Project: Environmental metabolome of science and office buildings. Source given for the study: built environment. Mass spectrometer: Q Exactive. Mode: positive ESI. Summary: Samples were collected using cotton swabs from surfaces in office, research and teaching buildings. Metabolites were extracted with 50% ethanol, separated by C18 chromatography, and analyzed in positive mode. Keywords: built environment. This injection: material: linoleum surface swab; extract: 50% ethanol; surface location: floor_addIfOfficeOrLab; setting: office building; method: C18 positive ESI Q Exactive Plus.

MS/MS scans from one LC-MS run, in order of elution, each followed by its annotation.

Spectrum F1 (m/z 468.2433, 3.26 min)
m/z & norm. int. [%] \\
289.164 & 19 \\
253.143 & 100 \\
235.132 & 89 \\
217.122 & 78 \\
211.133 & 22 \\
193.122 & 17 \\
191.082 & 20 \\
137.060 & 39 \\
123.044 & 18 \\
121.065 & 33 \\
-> Likely formula C20H34O11 ([M+NH4]+, ion C20H38NO11+).
Peaks: 121.065: C8H9O+ | 123.044: C7H7O2+ | 137.060: C8H9O2+ | 193.122: C12H17O2+ | 211.133: C12H19O3+ | 217.122: C14H17O2+ | 235.132: C14H19O3+ | 253.143: C14H21O4+ | 289.164: C14H25O6+ (C6H13NO5 lost)

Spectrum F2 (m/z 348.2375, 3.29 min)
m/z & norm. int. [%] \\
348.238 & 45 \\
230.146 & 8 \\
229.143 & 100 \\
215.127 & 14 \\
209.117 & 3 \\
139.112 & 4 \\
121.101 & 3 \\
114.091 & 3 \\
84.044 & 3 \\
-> Ion formula probably C17H34NO6+.
Peaks: 139.112: C9H15O+ | 215.127: C11H19O4+ (C6H15NO2 lost) | 229.143: C12H21O4+ (C5H13NO2 lost) | 348.238: C17H34NO6+ precursor

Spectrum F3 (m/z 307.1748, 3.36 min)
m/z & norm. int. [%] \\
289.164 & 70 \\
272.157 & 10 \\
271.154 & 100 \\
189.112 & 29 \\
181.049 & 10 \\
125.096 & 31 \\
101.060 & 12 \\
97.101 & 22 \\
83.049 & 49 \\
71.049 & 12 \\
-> Likely formula C14H26O7 ([M+H]+, ion C14H27O7+).
Peaks: 71.049: C4H7O+ | 83.049: C5H7O+ | 97.101: C7H13+ | 101.060: C5H9O2+ | 125.096: C8H13O+ (C6H14O6 lost) | 189.112: C9H17O4+ (C5H10O3 lost) | 271.154: C14H23O5+ (2 H2O lost) | 289.164: C14H25O6+ (H2O lost)
Chance of each structure for C14H26O7 [M+H]+: O=C(O)CCCCCCCC(=O)OCC(CO)(CO)CO (in silico) 0.12 | none of these 0.88

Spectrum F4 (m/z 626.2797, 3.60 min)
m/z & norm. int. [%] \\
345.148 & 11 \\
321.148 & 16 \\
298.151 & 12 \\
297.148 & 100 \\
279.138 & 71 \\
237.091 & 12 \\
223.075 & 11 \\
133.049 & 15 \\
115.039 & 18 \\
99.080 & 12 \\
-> Likely formula C30H40O13 ([M+NH4]+, ion C30H44NO13+). Likely class: Lignan glycosides.
Peaks: 99.080: C6H11O+ | 115.039: C5H7O3+ | 133.049: C5H9O4+ | 223.075: C15H11O2+ | 237.091: C16H13O2+ | 279.138: C19H19O2+ | 297.148: C19H21O3+ | 321.148: C21H21O3+

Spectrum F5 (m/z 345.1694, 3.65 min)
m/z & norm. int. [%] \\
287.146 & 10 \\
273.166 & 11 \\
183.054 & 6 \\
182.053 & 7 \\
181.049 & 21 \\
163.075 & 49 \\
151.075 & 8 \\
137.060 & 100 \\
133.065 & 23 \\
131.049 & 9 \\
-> The ion is C20H25O5+.
Peaks: 131.049: C9H7O+ | 133.065: C9H9O+ | 137.060: C8H9O2+ | 151.075: C9H11O2+ (C11H14O3 lost) | 163.075: C10H11O2+ (C10H14O3 lost) | 181.049: C9H9O4+ (C11H16O lost)

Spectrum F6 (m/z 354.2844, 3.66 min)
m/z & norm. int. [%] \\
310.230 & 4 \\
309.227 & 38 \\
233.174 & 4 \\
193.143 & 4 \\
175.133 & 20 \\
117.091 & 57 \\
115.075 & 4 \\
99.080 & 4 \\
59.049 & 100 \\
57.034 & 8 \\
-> Likely formula C17H36O6 ([M+NH4]+, ion C17H40NO6+). Likely class: Organooxygen compounds.
Peaks: 57.034: C3H5O+ | 59.049: C3H7O+ | 117.091: C6H13O2+ | 175.133: C9H19O3+ (C8H21NO3 lost) | 309.227: C15H33O6+ (C2H7N lost)
Chance of each structure for C17H36O6 [M+NH4]+: CCOCC(C)OCC(C)OCC(C)OCC(C)OCC(C)O 0.46 | CCOC(C)COC(C)COC(C)COC(C)COC(C)CO 0.29 | none of these 0.25

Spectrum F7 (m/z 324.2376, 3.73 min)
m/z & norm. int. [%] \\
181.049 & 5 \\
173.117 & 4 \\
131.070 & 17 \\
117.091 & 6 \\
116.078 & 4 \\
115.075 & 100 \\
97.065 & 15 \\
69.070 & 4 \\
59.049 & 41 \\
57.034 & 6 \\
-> Likely formula C15H30O6 ([M+NH4]+, ion C15H34NO6+).
Peaks: 57.034: C3H5O+ | 59.049: C3H7O+ | 69.070: C5H9+ | 97.065: C6H9O+ | 115.075: C6H11O2+ | 117.091: C6H13O2+ | 131.070: C6H11O3+ (C9H23NO3 lost)

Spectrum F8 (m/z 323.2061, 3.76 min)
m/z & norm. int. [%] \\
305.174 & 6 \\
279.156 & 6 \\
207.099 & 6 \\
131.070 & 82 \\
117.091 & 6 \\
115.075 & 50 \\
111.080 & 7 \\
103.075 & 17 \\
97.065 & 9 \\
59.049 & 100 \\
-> Likely formula C15H30O7 ([M+H]+, ion C15H31O7+). Likely class: Organooxygen compounds.
Peaks: 59.049: C3H7O+ | 97.065: C6H9O+ | 103.075: C5H11O2+ | 111.080: C7H11O+ | 115.075: C6H11O2+ | 117.091: C6H13O2+ | 131.070: C6H11O3+ (C9H20O4 lost)
Chance of each structure for C15H30O7 [M+H]+: CC(O)COC(C)COC(C)COC(C)COC(C)C(=O)O (in silico) 0.16 | CC(O)COC(C)COC(C)COC(C)COCCC(=O)O 0.03 | none of these 0.81
